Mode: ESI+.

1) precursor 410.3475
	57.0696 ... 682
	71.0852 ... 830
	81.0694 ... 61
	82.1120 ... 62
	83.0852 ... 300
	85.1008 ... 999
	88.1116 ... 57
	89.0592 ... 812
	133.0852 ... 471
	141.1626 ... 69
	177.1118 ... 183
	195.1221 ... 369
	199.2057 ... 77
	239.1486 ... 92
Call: C21H48NO6+; most likely C21H44O6 as [M+NH4]+. No structure assigned. Likely class: Organooxygen compounds. RT = 15.0 min.
Ranked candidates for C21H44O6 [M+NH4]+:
- CCCCCCCCCCOCC(C)OCCOCCOCCOCCO (in silico) 0.09
- CCCCCCCCCCOCCCOCCOCCOCCOCCO (in silico) 0.05
- none of these 0.86

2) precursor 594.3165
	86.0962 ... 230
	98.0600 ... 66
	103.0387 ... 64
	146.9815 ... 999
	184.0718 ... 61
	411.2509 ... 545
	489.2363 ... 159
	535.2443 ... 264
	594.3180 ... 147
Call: Tentative composition C29H50NNaO8P+. RT = 15.0 min

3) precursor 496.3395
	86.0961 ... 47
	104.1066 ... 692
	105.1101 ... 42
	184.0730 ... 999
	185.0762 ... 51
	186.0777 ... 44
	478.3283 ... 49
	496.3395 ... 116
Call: Fragments are those of a lysophosphatidylcholine. Mass fits LPC 16:0, C24H50NO7P, as [M+H]+. Branching and the place of the chain on the backbone are not determined. RT = 15.1 min

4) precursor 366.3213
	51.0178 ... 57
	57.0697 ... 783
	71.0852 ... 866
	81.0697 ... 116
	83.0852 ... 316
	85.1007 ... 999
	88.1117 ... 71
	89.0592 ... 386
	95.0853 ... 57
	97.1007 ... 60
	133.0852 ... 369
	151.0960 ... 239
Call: C19H44NO5+; most likely C19H40O5 as [M+NH4]+. No structure assigned. Likely class: Organooxygen compounds. RT = 15.0 min.
Ranked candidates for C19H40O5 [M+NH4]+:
- 2-[2-[2-(2-undecoxyethoxy)ethoxy]ethoxy]ethanol, CCCCCCCCCCCOCCOCCOCCOCCO 0.11
- CCCCCCCCCCOCC(C)OCCOCCOCCO (in silico) 0.06
- 2-[2-[2-[2-(3-methyldecoxy)ethoxy]ethoxy]ethoxy]ethanol, CCCCCCCC(C)CCOCCOCCOCCOCCO 0.05
- 2-[2-[2-[2-(4-methyldecoxy)ethoxy]ethoxy]ethoxy]ethanol, CCCCCCC(C)CCCOCCOCCOCCOCCO 0.04
- none of these 0.74

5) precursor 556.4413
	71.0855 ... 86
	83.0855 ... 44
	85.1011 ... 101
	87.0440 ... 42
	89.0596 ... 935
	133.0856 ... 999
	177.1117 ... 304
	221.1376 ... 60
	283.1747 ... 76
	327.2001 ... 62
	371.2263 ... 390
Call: C28H62NO9+; most likely C28H58O9 as [M+NH4]+. No structure assigned. Likely class: Organooxygen compounds. RT = 15.0 min.
Ranked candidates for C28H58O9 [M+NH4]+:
- Octaethylene glycol monododecyl ether, CCCCCCCCCCCCOCCOCCOCCOCCOCCOCCOCCOCCO 0.57
- none of these 0.43

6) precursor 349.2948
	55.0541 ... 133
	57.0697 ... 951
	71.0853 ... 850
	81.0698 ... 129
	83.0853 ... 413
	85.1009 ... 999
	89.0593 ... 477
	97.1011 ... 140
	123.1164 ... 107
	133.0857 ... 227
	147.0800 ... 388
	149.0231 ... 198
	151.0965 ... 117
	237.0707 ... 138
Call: The ion is C19H41O5+. This ion alone may not settle the call. RT = 15.0 min

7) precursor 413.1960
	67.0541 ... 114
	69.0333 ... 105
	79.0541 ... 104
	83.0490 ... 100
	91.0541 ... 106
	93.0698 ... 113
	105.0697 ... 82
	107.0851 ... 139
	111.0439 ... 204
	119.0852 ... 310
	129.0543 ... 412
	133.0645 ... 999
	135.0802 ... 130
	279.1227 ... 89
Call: Tentative composition C24H29O6+. RT = 15.0 min

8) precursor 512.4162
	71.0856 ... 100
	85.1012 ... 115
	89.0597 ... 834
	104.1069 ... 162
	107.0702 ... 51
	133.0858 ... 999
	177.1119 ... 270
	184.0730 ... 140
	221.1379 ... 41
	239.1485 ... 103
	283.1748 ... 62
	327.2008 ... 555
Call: The ion is C26H58NO8+. Likely class: Organooxygen compounds. RT = 15.1 min

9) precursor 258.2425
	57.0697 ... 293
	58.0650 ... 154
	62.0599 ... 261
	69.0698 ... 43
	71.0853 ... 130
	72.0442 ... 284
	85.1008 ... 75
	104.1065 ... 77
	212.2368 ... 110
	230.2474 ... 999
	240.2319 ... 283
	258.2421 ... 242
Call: C15H32NO2+; most likely C15H31NO2 as [M+H]+. No structure assigned. Likely class: Carboxylic acids and derivatives. RT = 15.1 min.
Ranked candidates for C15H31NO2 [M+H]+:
- CCCCCCCCCCCCN(C=O)CCO (in silico) 0.20
- none of these 0.80

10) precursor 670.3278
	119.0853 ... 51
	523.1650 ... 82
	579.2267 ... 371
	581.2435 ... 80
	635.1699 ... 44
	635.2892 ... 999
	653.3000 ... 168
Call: C28H49N5NaO12+ fits the precursor and fragments; [M+Na]+ of C28H49N5O12. Structure not assigned. RT = 15.0 min

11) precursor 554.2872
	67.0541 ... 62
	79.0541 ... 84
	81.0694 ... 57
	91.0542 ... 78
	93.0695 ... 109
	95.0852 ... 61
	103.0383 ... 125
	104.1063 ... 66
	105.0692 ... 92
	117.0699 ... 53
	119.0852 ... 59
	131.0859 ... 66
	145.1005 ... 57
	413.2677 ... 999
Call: Formula only (level 4): C28H44NO8P, [M+H]+. RT = 15.0 min

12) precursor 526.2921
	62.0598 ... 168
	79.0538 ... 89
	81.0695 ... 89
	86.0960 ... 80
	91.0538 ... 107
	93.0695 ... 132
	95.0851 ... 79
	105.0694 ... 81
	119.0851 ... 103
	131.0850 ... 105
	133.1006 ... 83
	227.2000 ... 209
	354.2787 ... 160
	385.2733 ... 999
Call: lysophosphatidylethanolamine; LPE 22:6; C27H44NO7P; [M+H]+. RT = 15.0 min

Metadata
Organism or sample type: Homo sapiens
Acquired on: Orbitrap Eclipse
Material: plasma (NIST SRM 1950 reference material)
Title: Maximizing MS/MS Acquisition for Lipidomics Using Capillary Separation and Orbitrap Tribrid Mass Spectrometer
